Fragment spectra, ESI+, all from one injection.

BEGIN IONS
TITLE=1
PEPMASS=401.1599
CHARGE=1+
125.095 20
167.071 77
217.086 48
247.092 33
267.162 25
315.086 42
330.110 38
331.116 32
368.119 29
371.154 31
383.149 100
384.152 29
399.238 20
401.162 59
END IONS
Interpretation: Ion formula C22H25O7+; adduct and structure open. RT 3.1 min.
Possible structures for C22H26O8 [M+H-H2O]+ (probability): 0.30 syringaresinol, COc1cc(C2OCC3C(c4cc(OC)c(O)c(OC)c4)OCC23)cc(OC)c1O; 0.70 none of these
Annotated peaks: m/z 125.095 C8H13O+; m/z 167.071 C9H11O3+; m/z 217.086 C13H13O3+; m/z 315.086 C17H15O6+ (C5H10O lost); m/z 330.110 C18H18O6+•; m/z 331.116 C18H19O6+ (C4H6O lost); m/z 383.149 C22H23O6+ (H2O lost); m/z 401.162 precursor

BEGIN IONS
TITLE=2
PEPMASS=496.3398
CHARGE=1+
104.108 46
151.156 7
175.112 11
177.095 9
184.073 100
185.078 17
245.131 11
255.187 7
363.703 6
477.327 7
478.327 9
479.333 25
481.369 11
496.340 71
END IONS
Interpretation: Fragments are those of a lysophosphatidylcholine. Mass fits LPC 16:0, C24H50NO7P, as [M+H]+. RT 6.1 min.
Annotated peaks: m/z 104.108 C5H14NO+; m/z 175.112 C12H15O+; m/z 184.073 C5H15NO4P+; m/z 478.327 C24H49NO6P+ (H2O lost); m/z 496.340 precursor

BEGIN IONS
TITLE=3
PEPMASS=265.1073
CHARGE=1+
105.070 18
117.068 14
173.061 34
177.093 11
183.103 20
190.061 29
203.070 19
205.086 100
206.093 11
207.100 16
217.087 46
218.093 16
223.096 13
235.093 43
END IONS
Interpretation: Ion formula C14H17O5+; adduct and structure open. RT 3.7 min.
Annotated peaks: m/z 105.070 C8H9+; m/z 173.061 C11H9O2+ (C3H8O3 lost); m/z 203.070 C12H11O3+ (C2H6O2 lost); m/z 205.086 C12H13O3+ (C2H4O2 lost); m/z 206.093 C12H14O3+•; m/z 207.100 C12H15O3+ (C2H2O2 lost); m/z 217.087 C13H13O3+ (CH4O2 lost); m/z 218.093 C13H14O3+•; m/z 223.096 C12H15O4+ (C2H2O lost)

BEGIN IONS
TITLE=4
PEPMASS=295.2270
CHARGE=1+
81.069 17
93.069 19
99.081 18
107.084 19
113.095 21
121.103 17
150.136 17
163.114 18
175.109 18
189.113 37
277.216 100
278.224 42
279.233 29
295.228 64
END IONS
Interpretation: Ion formula C18H31O3+; adduct and structure open. RT 5.4 min.
Annotated peaks: m/z 81.069 C6H9+; m/z 99.081 C6H11O+; m/z 107.084 C8H11+; m/z 113.095 C7H13O+; m/z 277.216 C18H29O2+ (H2O lost); m/z 278.224 C18H30O2+•; m/z 295.228 precursor

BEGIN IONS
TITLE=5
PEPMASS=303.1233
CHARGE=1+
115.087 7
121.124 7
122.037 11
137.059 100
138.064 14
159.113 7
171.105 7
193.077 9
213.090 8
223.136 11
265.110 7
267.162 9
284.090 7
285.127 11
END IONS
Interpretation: Ion formula C17H19O5+; adduct and structure open. RT 2.1 min.
Annotated peaks: m/z 122.037 C7H6O2+•; m/z 137.059 C8H9O2+

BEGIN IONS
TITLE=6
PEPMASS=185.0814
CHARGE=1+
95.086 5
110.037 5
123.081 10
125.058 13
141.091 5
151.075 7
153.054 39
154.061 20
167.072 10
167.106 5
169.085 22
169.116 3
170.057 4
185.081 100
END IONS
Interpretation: Ion formula C9H13O4+; adduct and structure open. Possibly formed in the source. RT 2.2 min.
Annotated peaks: m/z 95.086 C7H11+ (C2H2O4 lost); m/z 110.037 C6H6O2+•; m/z 123.081 C8H11O+ (CH2O3 lost); m/z 141.091 C8H13O2+ (CO2 lost); m/z 153.054 C8H9O3+ (CH4O lost); m/z 154.061 C8H10O3+•; m/z 170.057 C8H10O4+•; m/z 185.081 precursor

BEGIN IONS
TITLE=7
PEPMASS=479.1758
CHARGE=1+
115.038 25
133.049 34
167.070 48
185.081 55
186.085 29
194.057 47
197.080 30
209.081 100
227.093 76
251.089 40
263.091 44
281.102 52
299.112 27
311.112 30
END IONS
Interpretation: [M+H]+ of C20H30O13. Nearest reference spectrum Kelampayoside A, COc1cc(OC2OC(COC3OCC(O)(CO)C3O)C(O)C(O)C2O)cc(OC)c1OC; the fit is partial, so an isomer is as likely. Could also be 2-[(3,4,5-trihydroxyoxan-2-yl)oxymethyl]-6-(3,4,5-trimethoxyphenoxy)oxane-3,4,5-triol (COc1cc(OC2OC(COC3OCC(O)C(O)C3O)C(O)C(O)C2O)cc(OC)c1OC). Compound class: Organooxygen compounds. RT 2.3 min.
Annotated peaks: m/z 115.038 C5H7O3+; m/z 133.049 C5H9O4+; m/z 167.070 C9H11O3+; m/z 185.081 C9H13O4+; m/z 194.057 C10H10O4+•; m/z 197.080 C10H13O4+; m/z 209.081 C11H13O4+; m/z 227.093 C11H15O5+; m/z 263.091 C14H15O5+; m/z 281.102 C14H17O6+; m/z 299.112 C14H19O7+; m/z 311.112 C15H19O7+

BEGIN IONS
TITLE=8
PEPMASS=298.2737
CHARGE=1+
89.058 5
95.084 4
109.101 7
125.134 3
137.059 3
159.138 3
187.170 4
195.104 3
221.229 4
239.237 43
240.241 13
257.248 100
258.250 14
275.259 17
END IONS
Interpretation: Ion formula C18H36NO2+; adduct and structure open. RT 7.7 min.
Annotated peaks: m/z 109.101 C8H13+; m/z 187.170 C11H23O2+; m/z 239.237 C16H31O+ (C2H5NO lost); m/z 257.248 C16H33O2+ (C2H3N lost)

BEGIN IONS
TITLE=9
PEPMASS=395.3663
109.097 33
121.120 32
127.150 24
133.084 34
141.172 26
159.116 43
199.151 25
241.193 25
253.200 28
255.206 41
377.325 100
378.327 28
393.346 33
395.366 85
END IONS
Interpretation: Not annotated. RT 8.0 min.

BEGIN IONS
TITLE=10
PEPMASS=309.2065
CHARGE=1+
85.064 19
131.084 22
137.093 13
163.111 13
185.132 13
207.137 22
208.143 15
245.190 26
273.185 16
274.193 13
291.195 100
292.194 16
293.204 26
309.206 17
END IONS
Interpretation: Ion formula C18H29O4+; adduct and structure open. RT 5.3 min.
Annotated peaks: m/z 85.064 C5H9O+; m/z 163.111 C11H15O+; m/z 207.137 C13H19O2+; m/z 245.190 C17H25O+ (CH2O2 + H2O lost); m/z 273.185 C18H25O2+ (2 H2O lost); m/z 274.193 C18H26O2+•; m/z 291.195 C18H27O3+ (H2O lost); m/z 309.206 precursor

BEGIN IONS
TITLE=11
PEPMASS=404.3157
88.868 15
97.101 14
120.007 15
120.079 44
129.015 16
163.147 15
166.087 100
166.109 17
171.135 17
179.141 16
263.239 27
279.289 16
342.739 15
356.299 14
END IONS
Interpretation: Unassigned. RT 7.7 min.

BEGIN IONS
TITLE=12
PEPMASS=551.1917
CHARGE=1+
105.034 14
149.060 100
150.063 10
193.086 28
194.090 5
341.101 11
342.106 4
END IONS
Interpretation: Likely formula C30H30O10 ([M+H]+, ion C30H31O10+). Likely class: Benzene and substituted derivatives. RT 6.1 min.
Possible structures for C30H30O10 [M+H]+ (probability): 0.22 O=C(OCCOCCOC(=O)c1ccccc1C(=O)OCCOCCOC(=O)c1ccccc1)c1ccccc1 (in silico); 0.78 none of these
Annotated peaks: m/z 105.034 C7H5O+; m/z 149.060 C9H9O2+; m/z 193.086 C11H13O3+; m/z 341.101 C19H17O6+

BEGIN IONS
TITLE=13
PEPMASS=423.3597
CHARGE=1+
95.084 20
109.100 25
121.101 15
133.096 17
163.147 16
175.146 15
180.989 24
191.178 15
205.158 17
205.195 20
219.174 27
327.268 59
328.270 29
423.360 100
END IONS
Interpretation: Ion C25H47N2O3+; neutral C25H46N2O3, RDBE 4; structure open. RT 8.5 min.
Annotated peaks: m/z 109.100 C8H13+; m/z 121.101 C9H13+; m/z 133.096 C5H13N2O2+; m/z 163.147 C12H19+; m/z 205.158 C14H21O+; m/z 205.195 C15H25+; m/z 219.174 C15H23O+; m/z 327.268 C23H35O+ (C2H12N2O2 lost); m/z 423.360 precursor

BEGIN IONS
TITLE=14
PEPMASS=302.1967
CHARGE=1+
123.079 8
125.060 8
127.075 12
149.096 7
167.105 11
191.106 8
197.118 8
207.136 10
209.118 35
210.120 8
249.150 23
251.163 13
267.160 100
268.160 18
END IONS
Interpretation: Likely formula C15H24O5 ([M+NH4]+, ion C15H28NO5+). RT 3.2 min.
Annotated peaks: m/z 123.079 C8H11O+; m/z 125.060 C7H9O2+; m/z 127.075 C7H11O2+; m/z 149.096 C10H13O+; m/z 191.106 C12H15O2+; m/z 197.118 C11H17O3+; m/z 209.118 C12H17O3+ (C3H11NO2 lost); m/z 249.150 C15H21O3+ (2 H2O + NH3 lost); m/z 267.160 C15H23O4+ (H2O + NH3 lost)

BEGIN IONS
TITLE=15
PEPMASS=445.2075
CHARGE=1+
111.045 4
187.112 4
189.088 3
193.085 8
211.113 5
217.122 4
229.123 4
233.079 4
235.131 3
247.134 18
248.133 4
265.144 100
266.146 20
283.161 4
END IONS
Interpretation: Level 3: C21H32O10 | [M+H]+ | CC12COC(C)(CC(OC3OC(CO)C(O)C(O)C3O)C1)C2(O)C=CC(C)=CC(=O)O or isomer. (Prenol lipids). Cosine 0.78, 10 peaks. RT 2.4 min.
Annotated peaks: m/z 111.045 C6H7O2+; m/z 187.112 C13H15O+; m/z 193.085 C11H13O3+; m/z 217.122 C14H17O2+; m/z 229.123 C15H17O2+; m/z 247.134 C15H19O3+; m/z 265.144 C15H21O4+

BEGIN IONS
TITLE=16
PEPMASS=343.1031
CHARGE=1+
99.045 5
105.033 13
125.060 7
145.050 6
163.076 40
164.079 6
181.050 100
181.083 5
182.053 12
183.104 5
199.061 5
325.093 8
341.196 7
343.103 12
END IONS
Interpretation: Ion formula C15H19O9+; adduct and structure open. RT 2.9 min.
Annotated peaks: m/z 105.033 C7H5O+; m/z 125.060 C7H9O2+; m/z 145.050 C6H9O4+; m/z 163.076 C10H11O2+; m/z 181.050 C9H9O4+; m/z 199.061 C9H11O5+; m/z 325.093 C15H17O8+ (H2O lost); m/z 343.103 precursor

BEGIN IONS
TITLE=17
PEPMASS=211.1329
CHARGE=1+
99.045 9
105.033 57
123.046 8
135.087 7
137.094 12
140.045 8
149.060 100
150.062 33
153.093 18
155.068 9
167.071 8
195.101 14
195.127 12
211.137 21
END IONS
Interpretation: Ion formula C12H19O3+; adduct and structure open. RT 2.2 min.
Annotated peaks: m/z 99.045 C5H7O2+; m/z 105.033 C7H5O+; m/z 149.060 C9H9O2+ (C3H10O lost); m/z 195.101 C11H15O3+ (CH4 lost)

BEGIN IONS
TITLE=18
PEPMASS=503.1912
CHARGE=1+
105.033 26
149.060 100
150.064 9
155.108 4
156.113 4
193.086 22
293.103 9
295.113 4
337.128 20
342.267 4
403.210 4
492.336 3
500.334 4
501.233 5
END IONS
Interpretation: Likely formula C26H30O10 ([M+H]+, ion C26H31O10+). RT 5.6 min.
Possible structures for C26H30O10 [M+H]+ (probability): 0.22 O=C(CCC(=O)OCCOCCOC(=O)c1ccccc1)OCCOCCOC(=O)c1ccccc1 (in silico); 0.78 none of these
Annotated peaks: m/z 105.033 C7H5O+; m/z 149.060 C9H9O2+; m/z 193.086 C11H13O3+; m/z 293.103 C15H17O6+; m/z 337.128 C17H21O7+; m/z 403.210 C23H31O6+ (C3O4 lost)

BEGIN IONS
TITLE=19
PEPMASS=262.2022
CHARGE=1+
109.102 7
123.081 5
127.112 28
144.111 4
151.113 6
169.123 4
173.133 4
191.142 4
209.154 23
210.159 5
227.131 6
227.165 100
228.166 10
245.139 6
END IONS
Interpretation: Likely formula C13H24O4 ([M+NH4]+, ion C13H28NO4+). RT 3.0 min.
Annotated peaks: m/z 109.102 C8H13+; m/z 123.081 C8H11O+; m/z 127.112 C8H15O+; m/z 151.113 C10H15O+; m/z 173.133 C13H17+ (H11NO4 lost); m/z 209.154 C13H21O2+ (2 H2O + NH3 lost); m/z 227.165 C13H23O3+ (H2O + NH3 lost)

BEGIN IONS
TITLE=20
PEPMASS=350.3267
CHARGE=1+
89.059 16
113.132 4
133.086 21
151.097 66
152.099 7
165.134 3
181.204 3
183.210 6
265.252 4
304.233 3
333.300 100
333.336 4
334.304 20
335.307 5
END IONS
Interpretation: Likely formula C19H40O4 ([M+NH4]+, ion C19H44NO4+). Likely class: Organooxygen compounds. RT 6.9 min.
Possible structures for C19H40O4 [M+NH4]+ (probability): 0.50 2-[2-(2-tridecoxyethoxy)ethoxy]ethanol, CCCCCCCCCCCCCOCCOCCOCCO; 0.50 none of these
Annotated peaks: m/z 113.132 C8H17+; m/z 151.097 C6H15O4+; m/z 183.210 C13H27+; m/z 333.300 C19H41O4+ (NH3 lost)

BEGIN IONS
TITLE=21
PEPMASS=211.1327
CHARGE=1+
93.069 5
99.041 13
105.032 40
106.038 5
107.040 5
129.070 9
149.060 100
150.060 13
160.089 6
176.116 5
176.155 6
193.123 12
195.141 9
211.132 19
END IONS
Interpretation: Ion formula C12H19O3+; adduct and structure open. RT 4.5 min.
Annotated peaks: m/z 93.069 C7H9+; m/z 129.070 C10H9+ (C2H10O3 lost); m/z 149.060 C9H9O2+ (C3H10O lost); m/z 193.123 C12H17O2+ (H2O lost); m/z 211.132 precursor

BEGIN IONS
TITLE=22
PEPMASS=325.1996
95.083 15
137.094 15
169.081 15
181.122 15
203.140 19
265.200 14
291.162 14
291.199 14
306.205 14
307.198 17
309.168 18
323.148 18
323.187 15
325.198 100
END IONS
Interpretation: No annotation. RT 3.3 min.

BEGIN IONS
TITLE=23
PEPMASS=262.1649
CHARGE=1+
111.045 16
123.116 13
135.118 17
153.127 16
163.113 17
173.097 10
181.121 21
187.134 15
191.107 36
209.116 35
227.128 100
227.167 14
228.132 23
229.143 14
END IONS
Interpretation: Likely formula C12H20O5 ([M+NH4]+, ion C12H24NO5+). RT 3.4 min.
Possible structures for C12H20O5 [M+NH4]+ (probability): 0.30 4-Oxododecanedioic acid, O=C(O)CCCCCCCC(=O)CCC(=O)O; 0.04 6-Oxododecanedioic acid, O=C(O)CCCCCC(=O)CCCCC(=O)O; 0.66 none of these
Annotated peaks: m/z 111.045 C6H7O2+; m/z 123.116 C9H15+; m/z 153.127 C10H17O+; m/z 163.113 C11H15O+ (CH9NO4 lost); m/z 173.097 C12H13O+ (H11NO4 lost); m/z 187.134 C10H19O3+ (C2H5NO2 lost); m/z 191.107 C12H15O2+ (H9NO3 lost); m/z 227.128 C12H19O4+ (H2O + NH3 lost)

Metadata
Source: Homo sapiens
MS platform: maXis
Preparation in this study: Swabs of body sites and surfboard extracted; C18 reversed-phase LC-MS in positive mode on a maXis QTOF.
Sample metadata: method: C18 reversed phase, positive mode, maXis; material: skin swab: Naval
Data set: Surferbiome Ireland
MassIVE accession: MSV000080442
